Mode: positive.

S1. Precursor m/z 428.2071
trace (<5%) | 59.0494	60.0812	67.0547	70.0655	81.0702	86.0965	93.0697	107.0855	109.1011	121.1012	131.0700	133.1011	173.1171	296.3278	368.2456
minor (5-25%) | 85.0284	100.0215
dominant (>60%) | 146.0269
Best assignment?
Unknown. Observed at 3.7 min.

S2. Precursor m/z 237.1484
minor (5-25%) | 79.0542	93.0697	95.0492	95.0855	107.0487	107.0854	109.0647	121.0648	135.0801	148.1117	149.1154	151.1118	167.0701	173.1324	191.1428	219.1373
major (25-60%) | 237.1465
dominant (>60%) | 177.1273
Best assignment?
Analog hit: Dihydrojasmonic Acid | CCCCCC1C(=O)CCC1CC(=O)O | [M+H-H2O]+ | delta +42.0106 | +C2H2O. Ion formula C14H21O3+. The scaffold is a hypothesis. Observed at 3.6 min.
Fragment ions: 237.1465 C14H21O3+ precursor; 219.1373 C14H19O2+ loss of H2O; 191.1428 C13H19O+ loss of CH2O2; 177.1273 C12H17O+ loss of C2H4O2; 167.0701 C9H11O3+ loss of C5H10; 151.1118 C10H15O+ loss of C4H6O2; 135.0801 C9H11O+; 121.0648 C8H9O+; 109.0647 C7H9O+; 107.0854 C8H11+; 107.0487 C7H7O+; 95.0855 C7H11+; 95.0492 C6H7O+; 93.0697 C7H9+; 79.0542 C6H7+

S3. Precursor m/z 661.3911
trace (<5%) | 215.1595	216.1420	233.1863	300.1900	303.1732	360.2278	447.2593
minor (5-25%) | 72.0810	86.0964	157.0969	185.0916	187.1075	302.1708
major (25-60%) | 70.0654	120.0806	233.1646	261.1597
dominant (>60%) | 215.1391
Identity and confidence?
Likely formula C33H52N6O8 ([M+H]+, ion C33H53N6O8+). Estimated probability 0.99. Observed at 3.4 min.
Chance of each structure for C33H52N6O8 [M+H]+: CC(C)CC(NC(=O)C(N)Cc1ccccc1)C(=O)NC(C(=O)NC(CO)C(=O)N1CCCC1C(=O)NC(C(=O)O)C(C)C)C(C)C (in silico), p=0.14; other, p=0.86
Fragment ions: 302.1708 C13H24N3O5+; 261.1597 C15H21N2O2+; 233.1646 C14H21N2O+; 215.1391 C10H19N2O3+; 187.1075 C8H15N2O3+; 185.0916 C8H13N2O3+; 157.0969 C7H13N2O2+; 120.0806 C8H10N+; 86.0964 C5H12N+; 72.0810 C4H10N+; 70.0654 C4H8N+

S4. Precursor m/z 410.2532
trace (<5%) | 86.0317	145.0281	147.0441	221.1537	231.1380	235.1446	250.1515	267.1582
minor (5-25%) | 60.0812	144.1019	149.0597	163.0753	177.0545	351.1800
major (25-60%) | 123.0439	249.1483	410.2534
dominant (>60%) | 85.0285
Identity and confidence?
[M+H]+ of CAR 15:4;O2, C22H35NO6 (rule-based lipid annotation). Observed at 3.8 min.
Fragment ions: 410.2534 C22H36NO6+ precursor; 351.1800 C19H27O6+ loss of C3H9N; 267.1582 C15H23O4+; 249.1483 C15H21O3+; 177.0545 C10H9O3+; 163.0753 C10H11O2+; 149.0597 C9H9O2+; 144.1019 C7H14NO2+; 123.0439 C7H7O2+; 85.0285 C4H5O2+; 60.0812 C3H10N+

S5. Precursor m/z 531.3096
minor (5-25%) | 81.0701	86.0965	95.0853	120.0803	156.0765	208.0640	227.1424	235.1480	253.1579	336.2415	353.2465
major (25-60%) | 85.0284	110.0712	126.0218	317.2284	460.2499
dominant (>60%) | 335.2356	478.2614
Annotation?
Likely formula C26H43NO7S ([M+NH4]+, ion C26H47N2O7S+). Class: Steroids and steroid derivatives. Estimated probability 0.93. Observed at 3.5 min.
Chance of each structure for C26H43NO7S [M+NH4]+: 7-oxo-taurodeoxycholate, CC(CCC(=O)NCCS(=O)(=O)O)C1CCC2C3C(=O)CC4CC(O)CCC4(C)C3CC(O)C12C, p=0.44; other, p=0.56
Fragment ions: 478.2614 C26H40NO5S+ loss of 2 H2O + NH3; 460.2499 C26H38NO4S+ loss of H9NO3; 317.2284 C21H33S+; 227.1424 C16H19O+; 208.0640 C7H14NO4S+; 126.0218 C2H8NO3S+; 120.0803 C8H10N+; 95.0853 C7H11+; 86.0965 C5H12N+; 85.0284 C4H5O2+; 81.0701 C6H9+

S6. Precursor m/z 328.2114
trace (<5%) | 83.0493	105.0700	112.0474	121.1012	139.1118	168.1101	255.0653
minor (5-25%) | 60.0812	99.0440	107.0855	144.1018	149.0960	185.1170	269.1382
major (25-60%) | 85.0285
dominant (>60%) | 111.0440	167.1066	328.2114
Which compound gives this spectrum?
acylcarnitine; CAR 10:2;O; C17H29NO5; [M+H]+. The places of the oxygens and of any double bond are not determined. Observed at 3.5 min.
Fragment ions: 328.2114 C17H30NO5+ precursor; 269.1382 C14H21O5+ loss of C3H9N; 185.1170 C10H17O3+; 167.1066 C10H15O2+; 149.0960 C10H13O+; 144.1018 C7H14NO2+; 111.0440 C6H7O2+; 107.0855 C8H11+; 99.0440 C5H7O2+; 85.0285 C4H5O2+; 60.0812 C3H10N+

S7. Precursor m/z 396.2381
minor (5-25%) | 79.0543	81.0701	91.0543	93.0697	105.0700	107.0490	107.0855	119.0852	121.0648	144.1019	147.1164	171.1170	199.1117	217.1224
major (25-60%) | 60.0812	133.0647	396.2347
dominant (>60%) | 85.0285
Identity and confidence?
CAR 14:4;O2, C21H33NO6, [M+H]+; acylcarnitine by its class-specific fragments. Only the carbons, unsaturation and extra oxygens of the chain are known. Observed at 3.9 min.
Fragment ions: 396.2347 C21H34NO6+ precursor; 217.1224 C14H17O2+; 199.1117 C14H15O+; 171.1170 C13H15+; 147.1164 C11H15+; 144.1019 C7H14NO2+; 133.0647 C9H9O+; 121.0648 C8H9O+; 119.0852 C9H11+; 107.0855 C8H11+; 107.0490 C7H7O+; 105.0700 C8H9+; 93.0697 C7H9+; 91.0543 C7H7+; 85.0285 C4H5O2+; 81.0701 C6H9+; 79.0543 C6H7+; 60.0812 C3H10N+

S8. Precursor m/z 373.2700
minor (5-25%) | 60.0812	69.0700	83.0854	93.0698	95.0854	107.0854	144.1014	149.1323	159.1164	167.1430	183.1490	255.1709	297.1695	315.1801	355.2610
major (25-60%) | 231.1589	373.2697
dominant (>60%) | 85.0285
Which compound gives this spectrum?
Likely formula C19H36N2O5 ([M+H]+, ion C19H37N2O5+). Class: Fatty Acyls. Estimated probability 0.76. Observed at 3.8 min.
Chance of each structure for C19H36N2O5 [M+H]+: C[N+](C)(C)CC(CC(=O)[O-])OC(=O)CCCCCCCCCCC(N)=O (in silico), p=0.12; other, p=0.88
Fragment ions: 373.2697 C19H37N2O5+ precursor; 255.1709 C13H23N2O3+; 231.1589 C12H23O4+; 183.1490 C10H19N2O+; 167.1430 C11H19O+; 159.1164 C12H15+; 149.1323 C11H17+; 144.1014 C7H14NO2+; 107.0854 C8H11+; 95.0854 C7H11+; 93.0698 C7H9+; 85.0285 C4H5O2+; 83.0854 C6H11+; 69.0700 C5H9+; 60.0812 C3H10N+

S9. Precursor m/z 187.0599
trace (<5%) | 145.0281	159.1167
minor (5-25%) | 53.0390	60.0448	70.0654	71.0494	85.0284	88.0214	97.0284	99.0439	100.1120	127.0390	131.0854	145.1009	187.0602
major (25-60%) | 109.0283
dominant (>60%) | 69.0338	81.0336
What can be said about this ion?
Composition C8H11O5+; not identified further. Estimated probability 1.00. Observed at 3.8 min.
Chance of each structure for C8H12O6 [M+H-H2O]+: CC(=O)OC1C(O)C2COC(O2)C1O, p=0.24; CC(=O)OC1C2OCC(O2)C(O)C1O, p=0.23; other, p=0.53
Fragment ions: 187.0602 C8H11O5+ precursor; 127.0390 C6H7O3+ loss of C2H4O2; 109.0283 C6H5O2+ loss of C2H6O3; 99.0439 C5H7O2+ loss of C3H4O3; 97.0284 C5H5O2+ loss of C3H6O3; 85.0284 C4H5O2+; 81.0336 C5H5O+; 71.0494 C4H7O+; 69.0338 C4H5O+; 53.0390 C4H5+

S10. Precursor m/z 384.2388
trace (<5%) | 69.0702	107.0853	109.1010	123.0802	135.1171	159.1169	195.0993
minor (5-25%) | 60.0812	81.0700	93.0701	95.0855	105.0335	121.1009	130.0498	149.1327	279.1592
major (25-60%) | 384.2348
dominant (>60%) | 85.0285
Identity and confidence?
CAR 13:3;O2, C20H33NO6, [M+H]+; acylcarnitine by its class-specific fragments. Observed at 3.9 min.
Fragment ions: 384.2348 C20H34NO6+ precursor; 279.1592 C16H23O4+; 159.1169 C12H15+; 149.1327 C11H17+; 130.0498 C5H8NO3+; 123.0802 C8H11O+; 121.1009 C9H13+; 109.1010 C8H13+; 107.0853 C8H11+; 105.0335 C7H5O+; 95.0855 C7H11+; 93.0701 C7H9+; 85.0285 C4H5O2+; 81.0700 C6H9+; 69.0702 C5H9+; 60.0812 C3H10N+

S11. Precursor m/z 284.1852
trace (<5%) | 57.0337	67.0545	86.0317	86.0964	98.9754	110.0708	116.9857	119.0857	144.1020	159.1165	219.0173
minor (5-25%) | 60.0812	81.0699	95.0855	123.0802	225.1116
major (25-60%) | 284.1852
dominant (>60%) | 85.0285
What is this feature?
Lipid: CAR 8:2 (C15H25NO4, [M+H]+). The chain is known only by its carbons and double bonds. Observed at 3.4 min.
Fragment ions: 284.1852 C15H26NO4+ precursor; 225.1116 C12H17O4+ loss of C3H9N; 123.0802 C8H11O+; 95.0855 C7H11+; 85.0285 C4H5O2+; 81.0699 C6H9+; 60.0812 C3H10N+

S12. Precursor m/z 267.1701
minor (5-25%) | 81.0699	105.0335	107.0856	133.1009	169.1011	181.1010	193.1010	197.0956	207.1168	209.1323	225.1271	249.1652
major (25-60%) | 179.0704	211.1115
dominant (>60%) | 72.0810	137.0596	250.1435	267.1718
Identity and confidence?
Unknown. Observed at 3.4 min.

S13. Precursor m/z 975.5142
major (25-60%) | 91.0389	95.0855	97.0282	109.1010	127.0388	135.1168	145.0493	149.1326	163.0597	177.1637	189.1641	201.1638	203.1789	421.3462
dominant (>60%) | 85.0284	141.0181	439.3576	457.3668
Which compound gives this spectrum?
Composition C48H79O20+; not identified further. Estimated probability 1.00. Observed at 3.5 min.
Fragment ions: 457.3668 C30H49O3+; 439.3576 C30H47O2+; 421.3462 C30H45O+; 203.1789 C15H23+; 201.1638 C15H21+; 189.1641 C14H21+; 177.1637 C13H21+; 163.0597 C6H11O5+; 149.1326 C11H17+; 145.0493 C6H9O4+; 141.0181 C6H5O4+; 135.1168 C10H15+; 127.0388 C6H7O3+; 109.1010 C8H13+; 97.0282 C5H5O2+; 95.0855 C7H11+; 91.0389 C3H7O3+; 85.0284 C4H5O2+

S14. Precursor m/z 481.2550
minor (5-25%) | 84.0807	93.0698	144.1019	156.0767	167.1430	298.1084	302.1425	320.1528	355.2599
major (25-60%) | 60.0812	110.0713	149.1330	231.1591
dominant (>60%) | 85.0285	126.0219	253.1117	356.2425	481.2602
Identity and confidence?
Likely formula C21H40N2O8S ([M+H]+, ion C21H41N2O8S+). Class: Fatty Acyls. Estimated probability 0.92. Observed at 3.3 min.
Chance of each structure for C21H40N2O8S [M+H]+: C[N+](C)(C)CC(CC(=O)[O-])OC(=O)CCCCCCCCCCC(=O)NCCS(=O)(=O)O (in silico), p=0.22; other, p=0.78
Fragment ions: 481.2602 C21H41N2O8S+ precursor; 356.2425 C19H34NO5+; 355.2599 C19H35N2O4+; 320.1528 C14H26NO5S+; 302.1425 C14H24NO4S+; 231.1591 C12H23O4+; 167.1430 C11H19O+; 149.1330 C11H17+; 144.1019 C7H14NO2+; 126.0219 C2H8NO3S+; 93.0698 C7H9+; 85.0285 C4H5O2+; 84.0807 C5H10N+; 60.0812 C3H10N+

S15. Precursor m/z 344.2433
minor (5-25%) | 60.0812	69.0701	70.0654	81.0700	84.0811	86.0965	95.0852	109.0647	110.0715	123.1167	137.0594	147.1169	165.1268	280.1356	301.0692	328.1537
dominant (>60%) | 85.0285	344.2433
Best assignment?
acylcarnitine; CAR 11:1;O; C18H33NO5; [M+H]+. The places of the oxygens and of any double bond are not determined. Observed at 3.3 min.
Fragment ions: 344.2433 C18H34NO5+ precursor; 165.1268 C11H17O+; 147.1169 C11H15+; 137.0594 C8H9O2+; 123.1167 C9H15+; 109.0647 C7H9O+; 95.0852 C7H11+; 86.0965 C5H12N+; 85.0285 C4H5O2+; 84.0811 C5H10N+; 81.0700 C6H9+; 70.0654 C4H8N+; 69.0701 C5H9+; 60.0812 C3H10N+

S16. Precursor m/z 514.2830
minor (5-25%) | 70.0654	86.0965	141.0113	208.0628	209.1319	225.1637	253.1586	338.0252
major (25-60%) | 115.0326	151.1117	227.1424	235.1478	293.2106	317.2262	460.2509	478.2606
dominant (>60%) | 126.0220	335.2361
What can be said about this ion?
Likely formula C26H43NO7S ([M+H]+, ion C26H44NO7S+). Estimated probability 0.90. Observed at 3.5 min.
Chance of each structure for C26H43NO7S [M+H]+: 7-oxo-taurodeoxycholate, CC(CCC(=O)NCCS(=O)(=O)O)C1CCC2C3C(=O)CC4CC(O)CCC4(C)C3CC(O)C12C, p=0.54; other, p=0.46
Fragment ions: 478.2606 C26H40NO5S+ loss of 2 H2O; 460.2509 C26H38NO4S+ loss of 3 H2O; 335.2361 C24H31O+; 317.2262 C24H29+; 293.2106 C18H29O3+; 253.1586 C18H21O+; 235.1478 C18H19+; 227.1424 C16H19O+; 225.1637 C17H21+; 209.1319 C16H17+; 208.0628 C7H14NO4S+; 151.1117 C10H15O+; 126.0220 C2H8NO3S+; 86.0965 C5H12N+; 70.0654 C4H8N+

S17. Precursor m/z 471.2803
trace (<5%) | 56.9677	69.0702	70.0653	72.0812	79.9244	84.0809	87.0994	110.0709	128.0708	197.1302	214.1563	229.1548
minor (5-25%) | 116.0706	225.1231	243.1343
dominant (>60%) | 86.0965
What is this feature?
Composition C22H39N4O7+; not identified further. Estimated probability 0.99. Observed at 3.4 min.
Fragment ions: 243.1343 C11H19N2O4+; 225.1231 C11H17N2O3+; 116.0706 C5H10NO2+; 86.0965 C5H12N+

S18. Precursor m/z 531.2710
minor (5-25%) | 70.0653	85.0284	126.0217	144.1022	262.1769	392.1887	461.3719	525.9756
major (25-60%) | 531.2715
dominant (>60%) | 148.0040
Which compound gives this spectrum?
Likely formula C23H44N2O8S ([M+Na]+, ion C23H44N2NaO8S+). This ion alone may not settle the call. Estimated probability 0.90. Observed at 3.9 min.
Fragment ions: 531.2715 C23H44N2NaO8S+ precursor; 392.1887 C21H30NO4S+; 262.1769 C14H25NNaO2+; 148.0040 C2H7NNaO3S+; 144.1022 C7H14NO2+; 126.0217 C2H8NO3S+; 85.0284 C4H5O2+; 70.0653 C4H8N+

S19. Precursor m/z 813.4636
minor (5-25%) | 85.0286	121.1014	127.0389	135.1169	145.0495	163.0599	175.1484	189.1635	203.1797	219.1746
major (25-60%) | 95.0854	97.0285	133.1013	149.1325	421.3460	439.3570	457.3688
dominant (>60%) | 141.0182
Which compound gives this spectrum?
Composition C42H69O15+; not identified further. Estimated probability 1.00. Observed at 3.8 min.
Fragment ions: 457.3688 C30H49O3+; 439.3570 C30H47O2+; 421.3460 C30H45O+; 219.1746 C15H23O+; 203.1797 C15H23+; 189.1635 C14H21+; 175.1484 C13H19+; 163.0599 C6H11O5+; 149.1325 C11H17+; 145.0495 C6H9O4+; 141.0182 C6H5O4+; 135.1169 C10H15+; 133.1013 C10H13+; 127.0389 C6H7O3+; 121.1014 C9H13+; 97.0285 C5H5O2+; 95.0854 C7H11+; 85.0286 C4H5O2+

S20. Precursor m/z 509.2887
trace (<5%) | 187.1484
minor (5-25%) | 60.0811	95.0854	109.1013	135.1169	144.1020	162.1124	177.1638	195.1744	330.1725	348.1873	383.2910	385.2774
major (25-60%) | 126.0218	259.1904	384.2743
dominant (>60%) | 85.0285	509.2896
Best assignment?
Likely formula C23H44N2O8S ([M+H]+, ion C23H45N2O8S+). Estimated probability 0.96. Observed at 3.9 min.
Chance of each structure for C23H44N2O8S [M+H]+: C[N+](C)(C)CC(CC(=O)[O-])OC(=O)CCCCCCCCCCCCC(=O)NCCS(=O)(=O)O (in silico), p=0.22; other, p=0.78
Fragment ions: 509.2896 C23H45N2O8S+ precursor; 384.2743 C21H38NO5+; 383.2910 C21H39N2O4+; 330.1725 C16H28NO4S+; 259.1904 C14H27O4+; 195.1744 C13H23O+; 187.1484 C14H19+; 177.1638 C13H21+; 162.1124 C7H16NO3+; 144.1020 C7H14NO2+; 135.1169 C10H15+; 126.0218 C2H8NO3S+; 109.1013 C8H13+; 95.0854 C7H11+; 85.0285 C4H5O2+; 60.0811 C3H10N+

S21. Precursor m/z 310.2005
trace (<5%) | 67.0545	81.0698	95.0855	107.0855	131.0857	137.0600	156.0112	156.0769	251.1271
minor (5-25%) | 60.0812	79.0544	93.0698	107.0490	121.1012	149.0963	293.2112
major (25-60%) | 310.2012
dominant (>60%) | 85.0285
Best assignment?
acylcarnitine; CAR 10:3; C17H27NO4; [M+H]+. Observed at 3.9 min.
Fragment ions: 310.2012 C17H28NO4+ precursor; 251.1271 C14H19O4+ loss of C3H9N; 149.0963 C10H13O+; 121.1012 C9H13+; 107.0490 C7H7O+; 93.0698 C7H9+; 85.0285 C4H5O2+; 81.0698 C6H9+; 79.0544 C6H7+; 60.0812 C3H10N+

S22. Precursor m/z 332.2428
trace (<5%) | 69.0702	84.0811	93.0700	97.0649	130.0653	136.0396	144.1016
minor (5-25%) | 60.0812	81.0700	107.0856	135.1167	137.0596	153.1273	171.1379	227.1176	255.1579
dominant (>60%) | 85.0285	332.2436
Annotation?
acylcarnitine; CAR 10:0;O; C17H33NO5; [M+H]+. Only the carbons, unsaturation and extra oxygens of the chain are known. Observed at 3.4 min.
Fragment ions: 332.2436 C17H34NO5+ precursor; 255.1579 C14H23O4+ loss of C3H11NO; 171.1379 C10H19O2+; 153.1273 C10H17O+; 137.0596 C8H9O2+; 136.0396 C7H6NO2+; 135.1167 C10H15+; 107.0856 C8H11+; 85.0285 C4H5O2+; 81.0700 C6H9+; 60.0812 C3H10N+

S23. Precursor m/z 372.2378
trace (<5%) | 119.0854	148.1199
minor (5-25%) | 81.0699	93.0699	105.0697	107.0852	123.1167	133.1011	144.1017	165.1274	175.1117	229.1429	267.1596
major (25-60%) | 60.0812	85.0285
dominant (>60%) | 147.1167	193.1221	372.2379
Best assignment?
CAR 12:2;O2, C19H33NO6, [M+H]+; acylcarnitine by its class-specific fragments. Observed at 3.5 min.
Fragment ions: 372.2379 C19H34NO6+ precursor; 267.1596 C15H23O4+; 229.1429 C12H21O4+; 193.1221 C12H17O2+; 175.1117 C12H15O+; 165.1274 C11H17O+; 147.1167 C11H15+; 144.1017 C7H14NO2+; 133.1011 C10H13+; 123.1167 C9H15+; 119.0854 C9H11+; 107.0852 C8H11+; 105.0697 C8H9+; 93.0699 C7H9+; 85.0285 C4H5O2+; 81.0699 C6H9+; 60.0812 C3H10N+

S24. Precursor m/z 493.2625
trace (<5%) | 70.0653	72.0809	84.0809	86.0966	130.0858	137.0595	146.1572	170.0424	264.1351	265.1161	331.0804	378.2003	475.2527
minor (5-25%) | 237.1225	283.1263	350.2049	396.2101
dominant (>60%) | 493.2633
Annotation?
Likely formula C22H38N4O7 ([M+Na]+, ion C22H38N4NaO7+). Estimated probability 0.96. Observed at 3.4 min.
Fragment ions: 493.2633 C22H38N4NaO7+ precursor; 475.2527 C22H36N4NaO6+ loss of H2O; 396.2101 C17H31N3NaO6+ loss of C5H7NO; 350.2049 C16H29N3NaO4+; 283.1263 C11H20N2NaO5+; 265.1161 C11H18N2NaO4+; 237.1225 C12H17N2O3+; 170.0424 C5H9NNaO4+; 137.0595 C8H9O2+; 130.0858 C6H12NO2+; 86.0966 C5H12N+; 84.0809 C5H10N+; 72.0809 C4H10N+; 70.0653 C4H8N+

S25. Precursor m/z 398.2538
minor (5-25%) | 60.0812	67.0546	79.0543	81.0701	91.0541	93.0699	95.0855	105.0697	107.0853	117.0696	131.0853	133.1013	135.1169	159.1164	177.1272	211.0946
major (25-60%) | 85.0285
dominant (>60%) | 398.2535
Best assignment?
Lipid: CAR 14:3;O2 (C21H35NO6, [M+H]+). The places of the oxygens and of any double bond are not determined. Observed at 3.7 min.
Fragment ions: 398.2535 C21H36NO6+ precursor; 177.1272 C12H17O+; 159.1164 C12H15+; 135.1169 C10H15+; 133.1013 C10H13+; 131.0853 C10H11+; 117.0696 C9H9+; 107.0853 C8H11+; 105.0697 C8H9+; 95.0855 C7H11+; 93.0699 C7H9+; 91.0541 C7H7+; 85.0285 C4H5O2+; 81.0701 C6H9+; 79.0543 C6H7+; 67.0546 C5H7+; 60.0812 C3H10N+

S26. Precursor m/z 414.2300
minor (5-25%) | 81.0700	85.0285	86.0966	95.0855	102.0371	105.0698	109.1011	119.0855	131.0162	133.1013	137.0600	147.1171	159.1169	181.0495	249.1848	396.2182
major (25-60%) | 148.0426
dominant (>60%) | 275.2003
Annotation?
Likely formula C21H35NO5S ([M+H]+, ion C21H36NO5S+). Estimated probability 0.88. Observed at 3.4 min.
Fragment ions: 396.2182 C21H34NO4S+ loss of H2O; 275.2003 C18H27O2+; 249.1848 C16H25O2+; 181.0495 C9H9O4+; 159.1169 C12H15+; 148.0426 C5H10NO2S+; 147.1171 C11H15+; 137.0600 C8H9O2+; 133.1013 C10H13+; 131.0162 C5H7O2S+; 119.0855 C9H11+; 109.1011 C8H13+; 105.0698 C8H9+; 102.0371 C4H8NS+; 95.0855 C7H11+; 86.0966 C5H12N+; 85.0285 C4H5O2+; 81.0700 C6H9+

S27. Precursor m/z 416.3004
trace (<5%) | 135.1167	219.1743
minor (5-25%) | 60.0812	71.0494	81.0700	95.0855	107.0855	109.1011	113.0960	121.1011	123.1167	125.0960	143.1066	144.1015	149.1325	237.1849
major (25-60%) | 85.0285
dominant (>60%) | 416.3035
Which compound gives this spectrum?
acylcarnitine; CAR 15:1;O2; C22H41NO6; [M+H]+. Observed at 3.6 min.
Fragment ions: 416.3035 C22H42NO6+ precursor; 237.1849 C15H25O2+; 219.1743 C15H23O+; 149.1325 C11H17+; 144.1015 C7H14NO2+; 143.1066 C8H15O2+; 135.1167 C10H15+; 125.0960 C8H13O+; 123.1167 C9H15+; 121.1011 C9H13+; 113.0960 C7H13O+; 109.1011 C8H13+; 107.0855 C8H11+; 95.0855 C7H11+; 85.0285 C4H5O2+; 81.0700 C6H9+; 71.0494 C4H7O+; 60.0812 C3H10N+

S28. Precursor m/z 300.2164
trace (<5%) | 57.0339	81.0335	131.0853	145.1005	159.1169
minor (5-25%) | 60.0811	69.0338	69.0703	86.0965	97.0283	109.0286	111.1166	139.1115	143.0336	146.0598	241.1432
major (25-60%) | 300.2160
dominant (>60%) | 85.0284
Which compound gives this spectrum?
Fragments are those of a acylcarnitine. Mass fits CAR 9:1, C16H29NO4, as [M+H]+. Double-bond position and branching are not determined. Observed at 3.8 min.
Fragment ions: 300.2160 C16H30NO4+ precursor; 241.1432 C13H21O4+ loss of C3H9N; 146.0598 C9H8NO+; 143.0336 C6H7O4+; 139.1115 C9H15O+; 111.1166 C8H15+; 109.0286 C6H5O2+; 97.0283 C5H5O2+; 86.0965 C5H12N+; 85.0284 C4H5O2+; 81.0335 C5H5O+; 69.0703 C5H9+; 69.0338 C4H5O+; 60.0811 C3H10N+

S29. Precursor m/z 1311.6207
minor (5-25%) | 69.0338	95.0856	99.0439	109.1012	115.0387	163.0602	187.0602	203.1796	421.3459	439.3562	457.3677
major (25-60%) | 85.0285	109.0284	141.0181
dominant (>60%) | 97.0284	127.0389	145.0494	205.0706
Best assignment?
Composition C61H99O30+; not identified further. Estimated probability 0.92. Observed at 3.7 min.
Fragment ions: 457.3677 C30H49O3+; 439.3562 C30H47O2+; 421.3459 C30H45O+; 205.0706 C8H13O6+; 203.1796 C15H23+; 187.0602 C8H11O5+; 163.0602 C6H11O5+; 145.0494 C6H9O4+; 141.0181 C6H5O4+; 127.0389 C6H7O3+; 115.0387 C5H7O3+; 109.1012 C8H13+; 109.0284 C6H5O2+; 99.0439 C5H7O2+; 97.0284 C5H5O2+; 95.0856 C7H11+; 85.0285 C4H5O2+; 69.0338 C4H5O+

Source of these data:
Organism: Mus musculus
Mass spectrometer: Q Exactive
Run details: sleep: ad libitum; latitude and longitude as deposited: 42.06 N, 87.67 W; treatment: MV; extract: methanol-water (1:1); method: C18 reverse phase, positive mode, Q Exactive; material: stool; strain: C57BL/6N; time: surgery
Title: ONR Primary - Stool
Tags: sleep, GNPS, ONR, Stool, Metabolomics
